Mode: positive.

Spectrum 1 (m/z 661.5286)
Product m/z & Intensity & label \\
184.075 & 506 &  \\
264.270 & 999 & C18H34N+ \\
265.275 & 265 &  \\
280.258 & 543 &  \\
324.959 & 258 &  \\
349.240 & 275 &  \\
502.501 & 677 & C34H64NO+ \\
503.497 & 322 &  \\
520.505 & 577 &  \\
521.510 & 815 &  \\
Which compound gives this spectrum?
The ion is C36H74N2O6P+. Likely class: Organic phosphoric acids and derivatives. Confidence 0.91. Observed at 493 s.

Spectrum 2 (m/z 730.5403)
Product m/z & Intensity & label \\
124.092 & 84 &  \\
184.074 & 999 &  \\
185.073 & 114 &  \\
235.249 & 85 &  \\
337.277 & 107 & C24H35N+• \\
346.955 & 89 &  \\
589.517 & 291 &  \\
590.520 & 127 &  \\
591.539 & 152 &  \\
592.548 & 87 &  \\
Which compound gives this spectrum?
Best ion formula, uncertain: C40H77NO8P+. Likely class: Glycerophospholipids. Confidence 0.75. Observed at 684 s.

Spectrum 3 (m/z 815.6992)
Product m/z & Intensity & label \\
150.101 & 109 &  \\
151.123 & 78 & C9H15N2+ \\
152.082 & 121 &  \\
152.117 & 66 &  \\
153.100 & 62 &  \\
154.097 & 59 &  \\
184.074 & 999 &  \\
185.075 & 96 &  \\
811.589 & 58 &  \\
813.518 & 77 &  \\
Annotation?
SM 42:1;O2, C47H95N2O6P, [M+H]+; sphingomyelin by its class-specific fragments. Observed at 711 s.

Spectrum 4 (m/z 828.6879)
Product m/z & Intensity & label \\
184.073 & 999 &  \\
252.267 & 260 &  \\
264.266 & 511 &  \\
384.382 & 257 &  \\
630.615 & 456 &  \\
631.614 & 219 & C39H84O3P+ \\
648.633 & 251 &  \\
687.624 & 154 &  \\
689.636 & 154 &  \\
810.685 & 285 &  \\
Which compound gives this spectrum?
ether phosphatidylcholine; PC O-40:2; C48H94NO7P; [M+H]+. Sum composition; the individual chains are not resolved. Observed at 736 s.

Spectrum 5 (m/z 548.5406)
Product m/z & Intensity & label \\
164.117 & 120 &  \\
264.269 & 429 & C18H34N+ \\
265.275 & 187 &  \\
282.279 & 159 & C18H36NO+ \\
298.349 & 194 &  \\
387.207 & 120 &  \\
508.548 & 999 &  \\
509.551 & 267 &  \\
545.497 & 153 &  \\
548.547 & 124 & C36H70NO2+ precursor \\
Best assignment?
Cer 18:1;O2/18:0, C36H71NO3, [M+H-H2O]+; ceramide by its class-specific fragments. Double-bond positions are not determined. Observed at 756 s.

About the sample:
Source given for the study: Homo sapiens
Acquired on: maXis
Food sample: FF13
Material: fermented food
Study: CF Sputum vs. Food
Repository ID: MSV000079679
